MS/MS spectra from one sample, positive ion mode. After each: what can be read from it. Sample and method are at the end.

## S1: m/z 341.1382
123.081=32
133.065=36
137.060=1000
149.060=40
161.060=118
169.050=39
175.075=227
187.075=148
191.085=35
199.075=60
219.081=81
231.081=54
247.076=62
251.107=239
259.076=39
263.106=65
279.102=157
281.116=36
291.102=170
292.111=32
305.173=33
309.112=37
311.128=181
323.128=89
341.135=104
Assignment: Composition C20H21O5+; not identified further. Estimated probability 1.00. It comes off at 234 s.
Peak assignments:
  341.135: precursor
  323.128: C20H19O4+ (loss of H2O)
  311.128: C19H19O4+ (loss of CH2O)
  291.102: C19H15O3+ (loss of CH6O2)
  279.102: C18H15O3+ (loss of C2H6O2)
  251.107: C17H15O2+ (loss of C3H6O3)
  247.076: C17H11O2+ (loss of C3H10O3)
  231.081: C17H11O+
  219.081: C16H11O+
  187.075: C12H11O2+
  175.075: C11H11O2+
  161.060: C10H9O2+
  137.060: C8H9O2+

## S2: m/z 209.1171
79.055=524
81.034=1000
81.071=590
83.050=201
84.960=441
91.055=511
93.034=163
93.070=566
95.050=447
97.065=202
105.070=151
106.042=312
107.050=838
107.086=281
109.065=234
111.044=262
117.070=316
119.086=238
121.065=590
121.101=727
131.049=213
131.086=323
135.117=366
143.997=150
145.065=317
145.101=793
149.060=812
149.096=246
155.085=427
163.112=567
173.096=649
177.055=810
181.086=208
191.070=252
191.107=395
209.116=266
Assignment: Composition C12H17O3+; not identified further. Estimated probability 1.00. It comes off at 230 s.
Peak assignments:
  209.116: precursor
  191.107: C12H15O2+ (loss of H2O)
  181.086: C10H13O3+ (loss of C2H4)
  173.096: C12H13O+ (loss of 2 H2O)
  163.112: C11H15O+ (loss of CH2O2)
  155.085: C12H11+ (loss of 3 H2O)
  149.096: C10H13O+ (loss of C2H4O2)
  149.060: C9H9O2+ (loss of C3H8O)
  145.101: C11H13+ (loss of CH2O2 + H2O)
  145.065: C10H9O+ (loss of C2H8O2)
  135.117: C10H15+ (loss of C2H2O3)
  131.086: C10H11+ (loss of C2H6O3)
  131.049: C9H7O+ (loss of C3H10O2)
  121.101: C9H13+ (loss of C3H4O3)
  121.065: C8H9O+ (loss of C4H8O2)
  119.086: C9H11+ (loss of C3H6O3)
  117.070: C9H9+ (loss of C3H8O3)
  111.044: C6H7O2+ (loss of C6H10O)
  109.065: C7H9O+
  107.086: C8H11+
  107.050: C7H7O+
  106.042: C7H6O+•
  105.070: C8H9+
  97.065: C6H9O+
  95.050: C6H7O+
  93.070: C7H9+
  93.034: C6H5O+
  91.055: C7H7+
  83.050: C5H7O+
  81.071: C6H9+
  81.034: C5H5O+
  79.055: C6H7+

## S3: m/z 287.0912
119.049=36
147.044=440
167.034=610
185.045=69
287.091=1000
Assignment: Composition C16H15O5+; not identified further. Likely class: Flavonoids. Estimated probability 1.00. It comes off at 236 s.
Peak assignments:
  287.091: precursor
  185.045: C8H9O5+
  167.034: C8H7O4+
  147.044: C9H7O2+
  119.049: C8H7O+

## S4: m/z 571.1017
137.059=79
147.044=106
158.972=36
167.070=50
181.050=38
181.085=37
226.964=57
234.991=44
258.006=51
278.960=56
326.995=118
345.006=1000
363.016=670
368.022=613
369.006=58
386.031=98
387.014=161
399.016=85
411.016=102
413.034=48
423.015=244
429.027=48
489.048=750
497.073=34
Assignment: Unassigned. It comes off at 227 s.

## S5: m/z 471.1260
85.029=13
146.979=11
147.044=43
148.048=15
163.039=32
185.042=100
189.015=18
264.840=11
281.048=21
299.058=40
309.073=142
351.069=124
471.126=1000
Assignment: Not annotated. It comes off at 228 s.

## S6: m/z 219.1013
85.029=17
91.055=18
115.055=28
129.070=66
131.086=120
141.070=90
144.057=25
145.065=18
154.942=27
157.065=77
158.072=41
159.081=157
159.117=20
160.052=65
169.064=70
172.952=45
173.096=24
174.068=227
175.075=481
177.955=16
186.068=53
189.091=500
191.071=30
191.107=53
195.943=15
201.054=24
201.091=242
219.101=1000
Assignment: Composition C13H15O3+; not identified further. Estimated probability 1.00. It comes off at 229 s.
Peak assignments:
  219.101: precursor
  201.091: C13H13O2+ (loss of H2O)
  191.107: C12H15O2+ (loss of CO)
  191.071: C11H11O3+ (loss of C2H4)
  189.091: C12H13O2+ (loss of CH2O)
  186.068: C12H10O2+•
  175.075: C11H11O2+ (loss of C2H4O)
  174.068: C11H10O2+•
  173.096: C12H13O+ (loss of CH2O2)
  169.064: C12H9O+ (loss of CH6O2)
  160.052: C10H8O2+•
  159.081: C11H11O+ (loss of C2H4O2)
  157.065: C11H9O+ (loss of C2H6O2)
  141.070: C11H9+ (loss of C2H6O3)
  131.086: C10H11+ (loss of C3H4O3)
  129.070: C10H9+ (loss of C3H6O3)
  115.055: C9H7+

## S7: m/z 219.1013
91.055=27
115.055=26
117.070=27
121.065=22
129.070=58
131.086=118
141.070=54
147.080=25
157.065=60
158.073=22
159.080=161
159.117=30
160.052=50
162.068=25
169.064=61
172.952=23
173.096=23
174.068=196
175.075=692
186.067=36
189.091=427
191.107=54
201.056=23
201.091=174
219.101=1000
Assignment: Composition C13H15O3+; not identified further. Estimated probability 1.00. It comes off at 234 s.
Peak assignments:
  219.101: precursor
  201.091: C13H13O2+ (loss of H2O)
  191.107: C12H15O2+ (loss of CO)
  189.091: C12H13O2+ (loss of CH2O)
  175.075: C11H11O2+ (loss of C2H4O)
  174.068: C11H10O2+•
  159.080: C11H11O+ (loss of C2H4O2)
  157.065: C11H9O+ (loss of C2H6O2)
  141.070: C11H9+ (loss of C2H6O3)
  131.086: C10H11+ (loss of C3H4O3)
  129.070: C10H9+ (loss of C3H6O3)

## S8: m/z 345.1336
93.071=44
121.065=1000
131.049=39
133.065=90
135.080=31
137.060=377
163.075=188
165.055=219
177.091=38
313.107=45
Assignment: Composition C19H21O6+; not identified further. Estimated probability 1.00. It comes off at 237 s.
Peak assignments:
  313.107: C18H17O5+ (loss of CH4O)
  165.055: C9H9O3+
  163.075: C10H11O2+
  137.060: C8H9O2+
  133.065: C9H9O+
  121.065: C8H9O+
  93.071: C7H9+

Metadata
Species: Mus musculus
Acquired on: Q Exactive
Preparation in this study: Fecal pellets extracted with methanol-water (4:1), sulfadimethoxine internal standard; reverse-phase C18 microflow LC-MS, Q Exactive, ESI positive.
This injection: material: feces; method: C18 reverse phase, ESI positive, Q Exactive, microflow; extract: methanol-water (4:1)
Study: 09182020 Mouse diet study microflow
Keywords: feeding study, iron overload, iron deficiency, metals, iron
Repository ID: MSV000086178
